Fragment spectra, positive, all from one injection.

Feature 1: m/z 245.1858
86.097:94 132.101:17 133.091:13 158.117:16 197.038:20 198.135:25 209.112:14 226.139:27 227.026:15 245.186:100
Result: Likely formula C12H24N2O3 ([M+H]+, ion C12H25N2O3+). Likely class: Carboxylic acids and derivatives. RT 135 s.
Annotated peaks: 86.097 C5H12N+; 132.101 C6H14NO2+; 158.117 C8H16NO2+; 245.186 C12H25N2O3+ (precursor)
Chance of each structure for C12H24N2O3 [M+H]+: Leucylleucine, CC(C)CC(N)C(=O)NC(CC(C)C)C(=O)O (22%); H-Leu-Ile-OH, CCC(C)C(NC(=O)C(N)CC(C)C)C(=O)O (6%); not listed (72%)

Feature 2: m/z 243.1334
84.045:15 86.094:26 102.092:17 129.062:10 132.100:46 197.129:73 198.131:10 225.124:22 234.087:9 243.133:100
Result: Likely formula C11H18N2O4 ([M+H]+, ion C11H19N2O4+). RT 143 s.
Annotated peaks: 84.045 C4H6NO+; 102.092 C5H12NO+; 132.100 C6H14NO2+; 197.129 C10H17N2O2+; 225.124 C11H17N2O3+; 243.133 C11H19N2O4+ (precursor)
Chance of each structure for C11H18N2O4 [M+H]+: Pyroglutamylleucine, CC(C)CC(NC(=O)C1CCC(=O)N1)C(=O)O (37%); PyroglutamylIsoleucine, CCC(C)C(NC(=O)C1CCC(=O)N1)C(=O)O (9%); not listed (54%)

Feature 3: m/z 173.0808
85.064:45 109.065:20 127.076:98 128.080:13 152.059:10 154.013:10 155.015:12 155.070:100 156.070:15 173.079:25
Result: Likely formula C8H12O4 ([M+H]+, ion C8H13O4+). RT 150 s.
Annotated peaks: 85.064 C5H9O+; 109.065 C7H9O+; 127.076 C7H11O2+; 155.070 C8H11O3+

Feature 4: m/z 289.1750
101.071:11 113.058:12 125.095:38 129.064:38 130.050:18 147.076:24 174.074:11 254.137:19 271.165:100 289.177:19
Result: Likely formula C13H24N2O5 ([M+H]+, ion C13H25N2O5+). RT 154 s.
Annotated peaks: 101.071 C4H9N2O+; 113.058 C6H9O2+; 125.095 C8H13O+; 129.064 C5H9N2O2+; 130.050 C5H8NO3+; 147.076 C5H11N2O3+; 174.074 C7H12NO4+; 254.137 C13H20NO4+; 271.165 C13H23N2O4+; 289.177 C13H25N2O5+ (precursor)
Chance of each structure for C13H24N2O5 [M+H]+: 5-amino-2-(3-hydroxyoctanoylamino)-5-oxopentanoic acid, CCCCCC(O)CC(=O)NC(CCC(N)=O)C(=O)O (in silico) (17%); CCCCC(C)(O)CC(=O)NC(CCC(N)=O)C(=O)O (6%); not listed (77%)

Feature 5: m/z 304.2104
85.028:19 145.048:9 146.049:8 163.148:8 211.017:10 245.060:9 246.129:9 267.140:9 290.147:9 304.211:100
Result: [M+H]+ of CAR 8:0;O, C15H29NO5 (rule-based lipid annotation). RT 174 s.
Annotated peaks: 85.028 C4H5O2+; 145.048 C6H9O4+; 163.148 C12H19+; 304.211 C15H30NO5+ (precursor)

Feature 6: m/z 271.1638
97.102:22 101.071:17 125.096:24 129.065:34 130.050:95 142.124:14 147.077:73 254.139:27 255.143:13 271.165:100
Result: Composition C13H23N2O4+; not identified further. Likely class: Carboxylic acids and derivatives. RT 184 s.
Annotated peaks: 97.102 C7H13+; 101.071 C4H9N2O+; 125.096 C8H13O+; 129.065 C5H9N2O2+; 130.050 C5H8NO3+; 142.124 C8H16NO+; 147.077 C5H11N2O3+; 254.139 C13H20NO4+; 271.165 C13H23N2O4+ (precursor)

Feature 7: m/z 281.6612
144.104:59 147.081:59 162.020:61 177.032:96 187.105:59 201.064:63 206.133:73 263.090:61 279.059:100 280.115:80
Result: No annotation. RT 188 s.

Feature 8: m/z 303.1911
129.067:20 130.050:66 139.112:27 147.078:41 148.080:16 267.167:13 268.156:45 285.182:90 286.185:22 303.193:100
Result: Likely formula C14H26N2O5 ([M+H]+, ion C14H27N2O5+). Likely class: Carboxylic acids and derivatives. RT 190 s.
Annotated peaks: 129.067 C5H9N2O2+; 130.050 C5H8NO3+; 139.112 C9H15O+; 147.078 C5H11N2O3+; 268.156 C14H22NO4+; 285.182 C14H25N2O4+; 303.193 C14H27N2O5+ (precursor)

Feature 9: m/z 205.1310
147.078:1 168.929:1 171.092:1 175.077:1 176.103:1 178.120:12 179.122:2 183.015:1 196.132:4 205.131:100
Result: Likely formula C10H18N2O ([M+Na]+, ion C10H18N2NaO+). Another ion of the same compound would help confirm this. RT 195 s.
Annotated peaks: 147.078 C8H12NaO+; 176.103 C9H15NNaO+; 178.120 C9H17NNaO+; 205.131 C10H18N2NaO+ (precursor)

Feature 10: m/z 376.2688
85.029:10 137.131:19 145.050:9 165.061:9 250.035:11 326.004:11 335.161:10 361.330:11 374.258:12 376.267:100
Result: Level 3: CAR 12:0;O2 | C19H37NO6 | [M+H]+. RT 197 s.
Annotated peaks: 85.029 C4H5O2+; 137.131 C10H17+; 145.050 C6H9O4+; 376.267 C19H38NO6+ (precursor)

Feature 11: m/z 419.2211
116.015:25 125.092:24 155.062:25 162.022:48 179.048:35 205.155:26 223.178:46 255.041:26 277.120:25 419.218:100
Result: No annotation. RT 215 s.

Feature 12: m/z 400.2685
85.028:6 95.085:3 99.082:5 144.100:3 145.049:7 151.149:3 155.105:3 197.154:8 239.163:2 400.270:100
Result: acylcarnitine; CAR 14:2;O2; C21H37NO6; [M+H]+. The places of the oxygens and of any double bond are not determined. RT 223 s.
Annotated peaks: 85.028 C4H5O2+; 95.085 C7H11+; 99.082 C6H11O+; 144.100 C7H14NO2+; 145.049 C6H9O4+; 151.149 C11H19+; 155.105 C9H15O2+; 197.154 C12H21O2+; 239.163 C14H23O3+; 400.270 C21H38NO6+ (precursor)

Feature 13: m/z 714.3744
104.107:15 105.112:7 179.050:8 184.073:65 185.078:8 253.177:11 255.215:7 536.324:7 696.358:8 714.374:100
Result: Unassigned. RT 227 s.

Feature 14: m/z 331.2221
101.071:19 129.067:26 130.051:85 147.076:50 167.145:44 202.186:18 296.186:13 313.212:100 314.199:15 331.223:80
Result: Likely formula C16H30N2O5 ([M+H]+, ion C16H31N2O5+). Likely class: Carboxylic acids and derivatives. RT 238 s.
Annotated peaks: 101.071 C4H9N2O+; 129.067 C5H9N2O2+; 130.051 C5H8NO3+; 147.076 C5H11N2O3+; 167.145 C11H19O+; 296.186 C16H26NO4+; 313.212 C16H29N2O4+; 314.199 C16H28NO5+; 331.223 C16H31N2O5+ (precursor)
Chance of each structure for C16H30N2O5 [M+H]+: 3-hydroxyundecanoyl glutamine, CCCCCCCCC(O)CC(=O)NC(CCC(N)=O)C(=O)O (in silico) (8%); not listed (92%)

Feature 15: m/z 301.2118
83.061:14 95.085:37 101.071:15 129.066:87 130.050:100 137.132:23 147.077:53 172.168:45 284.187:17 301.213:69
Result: Likely formula C15H28N2O4 ([M+H]+, ion C15H29N2O4+). Likely class: Carboxylic acids and derivatives. RT 247 s.
Annotated peaks: 83.061 C4H7N2+; 95.085 C7H11+; 101.071 C4H9N2O+; 129.066 C5H9N2O2+; 130.050 C5H8NO3+; 137.132 C10H17+; 147.077 C5H11N2O3+; 172.168 C10H22NO+; 284.187 C15H26NO4+; 301.213 C15H29N2O4+ (precursor)
Chance of each structure for C15H28N2O4 [M+H]+: Gln-C10:0, CCCCCCCCCC(=O)NC(CCC(N)=O)C(=O)O (30%); not listed (70%)

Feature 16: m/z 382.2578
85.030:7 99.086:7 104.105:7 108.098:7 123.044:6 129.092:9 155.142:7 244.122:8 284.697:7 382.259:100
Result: [M+H]+ of CAR 14:3;O, C21H35NO5 (rule-based lipid annotation). RT 249 s.
Annotated peaks: 85.030 C4H5O2+; 104.105 C5H14NO+; 123.044 C7H7O2+; 129.092 C7H13O2+; 155.142 C10H19O+; 382.259 C21H36NO5+ (precursor)

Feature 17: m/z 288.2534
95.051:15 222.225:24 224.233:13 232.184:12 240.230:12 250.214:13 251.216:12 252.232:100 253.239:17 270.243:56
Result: Composition C16H34NO3+; not identified further. RT 256 s.
Annotated peaks: 95.051 C6H7O+; 240.230 C15H30NO+; 252.232 C16H30NO+; 270.243 C16H32NO2+

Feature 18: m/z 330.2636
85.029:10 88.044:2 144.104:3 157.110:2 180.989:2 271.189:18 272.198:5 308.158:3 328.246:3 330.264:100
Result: Fragments are those of a acylcarnitine. Mass fits CAR 11:0, C18H35NO4, as [M+H]+. Branching and the place of the chain on the backbone are not determined. RT 270 s.
Annotated peaks: 85.029 C4H5O2+; 144.104 C7H14NO2+; 271.189 C15H27O4+; 330.264 C18H36NO4+ (precursor)

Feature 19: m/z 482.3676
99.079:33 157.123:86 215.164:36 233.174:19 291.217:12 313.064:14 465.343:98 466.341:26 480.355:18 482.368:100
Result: Composition C24H52NO8+; not identified further. RT 321 s.
Annotated peaks: 99.079 C6H11O+; 157.123 C9H17O2+; 215.164 C12H23O3+; 233.174 C12H25O4+; 291.217 C15H31O5+; 465.343 C24H49O8+; 466.341 C23H48NO8+; 482.368 C24H52NO8+ (precursor)

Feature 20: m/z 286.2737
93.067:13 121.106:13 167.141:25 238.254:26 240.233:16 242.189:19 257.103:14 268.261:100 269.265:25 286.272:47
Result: Composition C17H36NO2+; not identified further. RT 322 s.
Annotated peaks: 238.254 C16H32N+; 240.233 C15H30NO+; 268.261 C17H34NO+; 286.272 C17H36NO2+ (precursor)

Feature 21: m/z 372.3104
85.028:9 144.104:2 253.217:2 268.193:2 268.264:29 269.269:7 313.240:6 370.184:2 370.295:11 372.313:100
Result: Composition C21H42NO4+; not identified further. Likely class: Fatty Acyls. RT 337 s.
Annotated peaks: 85.028 C4H5O2+; 144.104 C7H14NO2+; 253.217 C16H29O2+; 268.264 C17H34NO+; 313.240 C18H33O4+; 372.313 C21H42NO4+ (precursor)

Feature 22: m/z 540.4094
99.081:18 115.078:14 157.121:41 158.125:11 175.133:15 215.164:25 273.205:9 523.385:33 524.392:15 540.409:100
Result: Likely formula C27H54O9 ([M+NH4]+, ion C27H58NO9+). RT 341 s.
Annotated peaks: 99.081 C6H11O+; 157.121 C9H17O2+; 175.133 C9H19O3+; 215.164 C12H23O3+; 273.205 C15H29O4+; 523.385 C27H55O9+; 540.409 C27H58NO9+ (precursor)
Chance of each structure for C27H54O9 [M+NH4]+: C=CCOCC(C)OCC(C)OCC(C)OCC(C)OCC(C)OCC(C)OCC(C)OCC(C)O (in silico) (14%); CCC(C)(C)C(=O)OCCCOCCCOCCCOCCCOCCCOCCCOCCCO (8%); C=CCOC(C)COC(C)COC(C)COC(C)COC(C)COC(C)COC(C)COC(C)CO (in silico) (6%); not listed (72%)

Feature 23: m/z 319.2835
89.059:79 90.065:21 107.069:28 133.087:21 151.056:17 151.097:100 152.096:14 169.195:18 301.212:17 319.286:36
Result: Likely formula C18H38O4 ([M+H]+, ion C18H39O4+). Likely class: Organooxygen compounds. RT 349 s.
Annotated peaks: 107.069 C4H11O3+; 151.097 C6H15O4+; 169.195 C12H25+; 319.286 C18H39O4+ (precursor)
Chance of each structure for C18H38O4 [M+H]+: Triethylene Glycol Monododecyl Ether, CCCCCCCCCCCCOCCOCCOCCO (21%); not listed (79%)

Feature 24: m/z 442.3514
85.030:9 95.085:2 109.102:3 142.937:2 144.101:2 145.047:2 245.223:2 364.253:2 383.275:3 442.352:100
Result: Fragments are those of a acylcarnitine. Mass fits CAR 18:1;O, C25H47NO5, as [M+H]+. RT 349 s.
Annotated peaks: 85.030 C4H5O2+; 95.085 C7H11+; 109.102 C8H13+; 144.101 C7H14NO2+; 383.275 C22H39O5+; 442.352 C25H48NO5+ (precursor)

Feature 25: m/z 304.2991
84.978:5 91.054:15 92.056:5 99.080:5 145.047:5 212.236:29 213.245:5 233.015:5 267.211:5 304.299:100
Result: Composition C21H38N+; not identified further. Likely class: Benzene and substituted derivatives. RT 349 s.
Annotated peaks: 91.054 C7H7+; 212.236 C14H30N+; 304.299 C21H38N+ (precursor)

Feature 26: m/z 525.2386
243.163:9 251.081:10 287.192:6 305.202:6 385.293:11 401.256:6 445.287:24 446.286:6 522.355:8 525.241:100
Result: No confident match or formula. RT 362 s.

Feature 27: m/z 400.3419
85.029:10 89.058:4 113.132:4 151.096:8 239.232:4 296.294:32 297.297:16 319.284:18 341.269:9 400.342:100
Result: Composition C23H46NO4+; not identified further. Likely class: Fatty Acyls. RT 373 s.
Annotated peaks: 85.029 C4H5O2+; 113.132 C8H17+; 151.096 C6H15O4+; 296.294 C19H38NO+; 319.284 C18H39O4+; 341.269 C20H37O4+; 400.342 C23H46NO4+ (precursor)

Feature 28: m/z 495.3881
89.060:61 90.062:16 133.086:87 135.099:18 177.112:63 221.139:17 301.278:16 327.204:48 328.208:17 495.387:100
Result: Likely formula C26H54O8 ([M+H]+, ion C26H55O8+). Likely class: Organooxygen compounds. RT 399 s.
Annotated peaks: 89.060 C4H9O2+; 133.086 C6H13O3+; 177.112 C8H17O4+; 221.139 C10H21O5+; 327.204 C14H31O8+; 495.387 C26H55O8+ (precursor)
Chance of each structure for C26H54O8 [M+H]+: Dodecylheptaglycol, CCCCCCCCCCCCOCCOCCOCCOCCOCCOCCOCCO (48%); not listed (52%)

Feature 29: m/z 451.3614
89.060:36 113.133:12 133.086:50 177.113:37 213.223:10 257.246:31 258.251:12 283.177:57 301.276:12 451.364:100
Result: Likely formula C24H50O7 ([M+H]+, ion C24H51O7+). Likely class: Organooxygen compounds. RT 399 s.
Annotated peaks: 113.133 C8H17+; 213.223 C14H29O+; 257.246 C16H33O2+; 283.177 C12H27O7+; 301.276 C18H37O3+; 451.364 C24H51O7+ (precursor)
Chance of each structure for C24H50O7 [M+H]+: Hexaethylene glycol monododecyl ether, CCCCCCCCCCCCOCCOCCOCCOCCOCCOCCO (46%); not listed (54%)

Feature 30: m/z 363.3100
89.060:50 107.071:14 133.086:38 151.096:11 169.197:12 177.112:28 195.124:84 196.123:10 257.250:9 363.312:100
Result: C20H42O5, [M+H]+: 3,6,9,12-Tetraoxatetracosan-1-ol or an isomer (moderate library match). O(CCOCCCCCCCCCCCC)CCOCCOCCO Branching and double-bond position are not determined by this spectrum. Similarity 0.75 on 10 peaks. RT 400 s.
Annotated peaks: 151.096 C6H15O4+; 169.197 C12H25+; 195.124 C8H19O5+; 257.250 C16H33O2+; 363.312 C20H43O5+ (precursor)

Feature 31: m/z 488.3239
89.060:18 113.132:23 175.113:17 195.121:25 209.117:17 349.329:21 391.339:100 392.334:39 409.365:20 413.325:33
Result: Composition C22H50NO8S+; not identified further. Another ion of the same compound would help confirm this. RT 414 s.
Annotated peaks: 89.060 C4H9O2+; 113.132 C8H17+; 209.117 C12H17O3+; 391.339 C22H47O5+; 392.334 C21H46NO5+

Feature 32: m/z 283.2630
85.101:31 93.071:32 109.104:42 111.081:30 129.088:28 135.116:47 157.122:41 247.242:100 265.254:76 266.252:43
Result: Composition C18H35O2+; not identified further. RT 465 s.
Annotated peaks: 85.101 C6H13+; 93.071 C7H9+; 111.081 C7H11O+; 135.116 C10H15+; 157.122 C9H17O2+; 247.242 C18H31+; 265.254 C18H33O+

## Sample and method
Organism or sample type: Homo sapiens
MS platform: maXis
Sample: material: skin swab, armpit; time: Week 7; clinical group: healthy; method: reverse phase C18, positive ESI, Maxis Impact II
Dataset: Lululemon clothes study
